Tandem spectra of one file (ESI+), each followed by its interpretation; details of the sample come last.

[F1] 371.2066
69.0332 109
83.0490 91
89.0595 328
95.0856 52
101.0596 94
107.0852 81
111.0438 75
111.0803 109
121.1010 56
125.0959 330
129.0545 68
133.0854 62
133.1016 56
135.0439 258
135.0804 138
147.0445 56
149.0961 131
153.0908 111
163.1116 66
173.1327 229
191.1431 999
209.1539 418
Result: Assigned ions: 209.1539 C13H21O2+, 191.1431 C13H19O+. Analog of icariside B5 (CC1=CC(=O)CC(C)(C)C1(O)CCC(C)OC1OC(CO)C(O)C(O)C1O); mass difference -18.0106, -H2O. Ion formula C19H31O7+. Treat the relationship as a lead only. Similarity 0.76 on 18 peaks. Elutes at 3.8 min.

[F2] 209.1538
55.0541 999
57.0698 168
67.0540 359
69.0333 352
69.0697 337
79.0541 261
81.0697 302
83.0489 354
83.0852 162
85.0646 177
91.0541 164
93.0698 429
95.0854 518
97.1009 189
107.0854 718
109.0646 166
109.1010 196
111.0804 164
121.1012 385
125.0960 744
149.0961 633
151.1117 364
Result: Main product ions: 149.0961 C10H13O+, 125.0960 C8H13O+, 107.0854 C8H11+, 55.0541 C4H7+. The ion is C13H21O2+. Elutes at 3.9 min.

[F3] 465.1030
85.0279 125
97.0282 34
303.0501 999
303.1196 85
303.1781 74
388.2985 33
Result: Main product ions: 303.0501 C15H11O7+, 85.0279 C4H5O2+. The ion is C21H21O12+. Class: Flavonoids. Elutes at 4.0 min.

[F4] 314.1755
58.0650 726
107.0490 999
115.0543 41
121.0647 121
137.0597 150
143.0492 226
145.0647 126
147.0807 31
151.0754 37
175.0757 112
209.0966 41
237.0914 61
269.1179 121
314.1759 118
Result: Fragment formulas: 107.0490 C7H7O+, 58.0650 C3H8N+. [M]+ of C19H24NO3: Lotusine, COc1cc2c(cc1O)CC[N+](C)(C)C2Cc1ccc(O)cc1, or an isomer much like it. Class: Isoquinolines and derivatives. Elutes at 4.3 min.
Structure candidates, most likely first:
  Lotusine, COc1cc2c(cc1O)CC[N+](C)(C)C2Cc1ccc(O)cc1 as [M]+, p=27%
  Magnocurarine, COc1cc2c(cc1O)C(Cc1ccc([O-])cc1)[N+](C)(C)CC2 as [M]+, p=12%
  Oblongine, COc1ccc2c(c1O)C(Cc1ccc(O)cc1)[N+](C)(C)CC2 as [M]+, p=8%
  something else, p=53%

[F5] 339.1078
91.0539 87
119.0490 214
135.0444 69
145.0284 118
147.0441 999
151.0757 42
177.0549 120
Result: Main product ions: 147.0441 C9H7O2+, 119.0490 C8H7O+. The ion is C16H19O8+. Elutes at 4.3 min.

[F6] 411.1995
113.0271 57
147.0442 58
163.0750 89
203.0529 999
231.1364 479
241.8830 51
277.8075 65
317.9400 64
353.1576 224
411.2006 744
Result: Peaks explained: 353.1576 C16H26NaO7+, 203.0529 C6H12NaO6+. Ion C19H32NaO8+, likely [M+Na]+ of C19H32O8; structure open. Elutes at 3.8 min.
Structure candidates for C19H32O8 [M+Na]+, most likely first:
  CC(=O)CC(O)C1=C(C)CC(OC2OC(CO)C(O)C(O)C2O)CC1(C)C (in silico), p=6%
  CC(=O)CCC1=C(C)C(OC2OC(CO)C(O)C(O)C2O)C(O)CC1(C)C, p=3%
  Rehmaionoside C, CC(=O)C=CC1(O)C(C)(C)CCCC1(C)OC1OC(CO)C(O)C(O)C1O, p=3%
  something else, p=88%

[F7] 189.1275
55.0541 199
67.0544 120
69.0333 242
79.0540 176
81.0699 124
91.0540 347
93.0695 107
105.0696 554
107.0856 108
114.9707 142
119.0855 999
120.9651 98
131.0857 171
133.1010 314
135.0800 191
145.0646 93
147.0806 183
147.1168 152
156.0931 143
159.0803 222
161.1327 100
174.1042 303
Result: Main product ions: 119.0855 C9H11+, 105.0696 C8H9+, 91.0540 C7H7+. The ion is C13H17O+. Elutes at 4.0 min.

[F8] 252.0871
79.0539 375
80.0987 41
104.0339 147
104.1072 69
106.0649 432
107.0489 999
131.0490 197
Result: Fragments: 107.0489 C7H7O+, 106.0649 C7H8N+. Ion C12H14NO5+, likely [M+H]+ of C12H13NO5; structure open. Class: Phenylpropanoic acids. Elutes at 4.2 min.
Structure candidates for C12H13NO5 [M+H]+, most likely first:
  O=C(O)CC(=O)NC(CC(=O)O)c1ccccc1 (in silico), p=22%
  something else, p=78%

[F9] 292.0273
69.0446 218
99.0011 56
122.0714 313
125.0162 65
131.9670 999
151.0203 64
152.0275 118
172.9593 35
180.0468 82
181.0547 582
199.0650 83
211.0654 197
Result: Peaks explained: 181.0547 C7H9N4S+, 131.9670 C4H3ClNS+. Neutral formula C8H10ClN5O3S ([M+H]+); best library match Thiamethoxam, SMILES CN1COCN(Cc2cnc(Cl)s2)C1=N[N+](=O)[O-]. (Azoles). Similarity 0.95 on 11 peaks. Elutes at 4.3 min.

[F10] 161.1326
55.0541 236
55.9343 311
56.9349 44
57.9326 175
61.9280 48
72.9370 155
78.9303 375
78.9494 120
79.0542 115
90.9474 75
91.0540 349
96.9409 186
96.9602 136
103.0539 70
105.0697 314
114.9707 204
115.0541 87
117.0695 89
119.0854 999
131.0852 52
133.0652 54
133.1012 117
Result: Assigned ions: 133.1012 C10H13+, 119.0854 C9H11+, 105.0697 C8H9+, 91.0540 C7H7+, 79.0542 C6H7+, 55.0541 C4H7+. The ion is C12H17+. Elutes at 4.0 min.

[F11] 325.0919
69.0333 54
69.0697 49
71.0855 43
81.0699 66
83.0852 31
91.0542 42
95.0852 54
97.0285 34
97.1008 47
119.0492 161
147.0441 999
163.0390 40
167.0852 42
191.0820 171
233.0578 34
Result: Peaks explained: 147.0441 C9H7O2+, 119.0492 C8H7O+, 81.0699 C6H9+. The ion is C15H17O8+. Class: Cinnamic acids and derivatives. Elutes at 3.9 min.

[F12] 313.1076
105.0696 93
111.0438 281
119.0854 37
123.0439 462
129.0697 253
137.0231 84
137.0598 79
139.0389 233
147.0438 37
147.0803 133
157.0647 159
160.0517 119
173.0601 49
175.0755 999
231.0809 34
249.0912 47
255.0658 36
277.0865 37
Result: Main product ions: 175.0755 C11H11O2+, 123.0439 C7H7O2+. The ion is C18H17O5+. Elutes at 4.1 min.

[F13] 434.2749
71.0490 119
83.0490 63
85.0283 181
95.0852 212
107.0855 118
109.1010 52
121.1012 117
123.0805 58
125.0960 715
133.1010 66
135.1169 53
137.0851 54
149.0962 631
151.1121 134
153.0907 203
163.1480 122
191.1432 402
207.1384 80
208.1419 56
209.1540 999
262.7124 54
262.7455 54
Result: Peaks explained: 209.1540 C13H21O2+, 125.0960 C8H13O+. Ion C21H40NO8+, likely [M+NH4]+ of C21H36O8; structure open. Elutes at 3.9 min.

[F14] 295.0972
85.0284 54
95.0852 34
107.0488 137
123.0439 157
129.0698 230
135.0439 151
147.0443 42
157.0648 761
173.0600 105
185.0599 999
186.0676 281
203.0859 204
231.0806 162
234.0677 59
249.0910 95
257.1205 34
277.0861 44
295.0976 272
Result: Fragment formulas: 203.0859 C16H11+, 185.0599 C12H9O2+, 157.0648 C11H9O+, 129.0698 C10H9+. The ion is C18H15O4+. Elutes at 4.1 min.

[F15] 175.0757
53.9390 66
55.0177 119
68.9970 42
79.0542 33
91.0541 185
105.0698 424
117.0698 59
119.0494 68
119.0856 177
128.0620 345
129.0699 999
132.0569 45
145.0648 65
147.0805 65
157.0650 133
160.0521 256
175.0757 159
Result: The ion is C11H11O2+. Co-elutes with F12, which gives this ion as a fragment: possibly formed in the source. Elutes at 4.1 min.

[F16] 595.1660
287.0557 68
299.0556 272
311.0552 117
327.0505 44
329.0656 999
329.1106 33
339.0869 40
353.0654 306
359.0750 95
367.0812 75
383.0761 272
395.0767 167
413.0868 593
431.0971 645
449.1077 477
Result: Main product ions: 431.0971 C21H19O10+, 413.0868 C21H17O9+, 329.0656 C17H13O7+. The ion is C27H31O15+. Elutes at 4.2 min.

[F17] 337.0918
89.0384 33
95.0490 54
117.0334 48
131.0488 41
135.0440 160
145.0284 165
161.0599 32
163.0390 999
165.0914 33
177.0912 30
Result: Main product ions: 163.0390 C9H7O3+, 145.0284 C9H5O2+, 135.0440 C8H7O2+, 131.0488 C9H7O+, 117.0334 C8H5O+, 95.0490 C6H7O+. Ion C16H17O8+, likely [M+H]+ of C16H16O8; structure open. Class: Cinnamic acids and derivatives. Elutes at 3.9 min.
Structure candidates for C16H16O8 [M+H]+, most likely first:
  Dactylifric acid, O=C(C=Cc1ccc(O)c(O)c1)OC1C=C(C(=O)O)CC(O)C1O, p=14%
  3-Caffeoylquinic acid lactone, O=C(C=Cc1ccc(O)c(O)c1)OC1CC2(O)CC(OC2=O)C1O, p=9%
  4-o-caffeoylshikimic acid, O=C(C=Cc1ccc(O)c(O)c1)OC1C(O)C=C(C(=O)O)CC1O, p=7%
  O=C(C=Cc1ccc(O)c(O)c1)OC12CC(O)C(O)C(C1)OC2=O, p=5%
  something else, p=65%

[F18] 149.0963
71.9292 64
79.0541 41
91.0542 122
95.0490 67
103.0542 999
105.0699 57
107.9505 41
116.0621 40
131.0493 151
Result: Assigned ions: 105.0699 C8H9+, 103.0542 C8H7+, 95.0490 C6H7O+, 91.0542 C7H7+. The ion is C10H13O+. May be an in-source fragment of F13. Elutes at 4.0 min.

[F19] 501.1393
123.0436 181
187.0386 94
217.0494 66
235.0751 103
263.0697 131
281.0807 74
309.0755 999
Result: Fragments: 309.0755 C18H13O5+, 263.0697 C17H11O3+, 123.0436 C7H7O2+. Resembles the [M+H]+ spectrum of Cryptochlorogenic acid (O=C(C=Cc1ccc(O)c(O)c1)OC1C(O)CC(O)(C(=O)O)CC1O, m/z 355.1024); the precursor differs by +C9H6O2. Formula C25H24O11, [M+H]+. The scaffold is a hypothesis. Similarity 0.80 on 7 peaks. Elutes at 4.3 min.

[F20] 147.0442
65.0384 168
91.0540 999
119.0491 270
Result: The ion is C9H7O2+. Elutes at 3.8 min.

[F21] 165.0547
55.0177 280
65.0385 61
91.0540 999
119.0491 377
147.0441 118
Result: Peaks explained: 119.0491 C8H7O+, 91.0540 C7H7+, 55.0177 C3H3O+. The ion is C9H9O3+. Class: Cinnamic acids and derivatives. Elutes at 4.3 min.

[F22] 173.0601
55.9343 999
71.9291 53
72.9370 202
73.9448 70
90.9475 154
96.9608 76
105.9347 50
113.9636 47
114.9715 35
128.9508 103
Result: Unknown. Elutes at 4.1 min.

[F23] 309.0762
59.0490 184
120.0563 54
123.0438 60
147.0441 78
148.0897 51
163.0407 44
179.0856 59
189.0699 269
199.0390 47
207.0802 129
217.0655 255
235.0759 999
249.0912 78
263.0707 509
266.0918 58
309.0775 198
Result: Peaks explained: 263.0707 C17H11O3+, 235.0759 C16H11O2+. The ion is C18H13O5+. Possibly an in-source product of F19. Elutes at 4.3 min.

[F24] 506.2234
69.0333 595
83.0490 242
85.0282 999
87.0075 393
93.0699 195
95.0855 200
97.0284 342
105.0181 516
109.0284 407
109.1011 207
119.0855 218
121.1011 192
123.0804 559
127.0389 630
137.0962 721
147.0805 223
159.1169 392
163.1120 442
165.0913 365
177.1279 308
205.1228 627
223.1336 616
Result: Main product ions: 205.1228 C13H17O2+, 137.0962 C9H13O+, 127.0389 C6H7O3+, 85.0282 C4H5O2+. Ion C22H36NO12+, likely [M+NH4]+ of C22H32O12; structure open. Elutes at 4.3 min.

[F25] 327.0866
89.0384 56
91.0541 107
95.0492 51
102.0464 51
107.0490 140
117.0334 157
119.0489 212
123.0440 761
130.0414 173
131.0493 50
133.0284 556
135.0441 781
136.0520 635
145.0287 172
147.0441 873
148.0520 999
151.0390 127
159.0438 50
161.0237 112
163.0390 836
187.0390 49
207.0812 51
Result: Peaks explained: 163.0390 C9H7O3+, 147.0441 C9H7O2+. Ion C18H15O6+, likely [M+H]+ of C18H14O6; structure open. Elutes at 4.2 min.

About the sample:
Species: Piper
Mass spectrometer: Orbitrap ID-X
Preparation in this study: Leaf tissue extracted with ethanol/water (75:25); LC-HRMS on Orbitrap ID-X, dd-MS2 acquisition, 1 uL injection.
Material: leaf
Method: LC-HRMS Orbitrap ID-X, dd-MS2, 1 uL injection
Extract: ethanol/water 75:25
Title: Piper Plants LC-HRMS Screening
Repository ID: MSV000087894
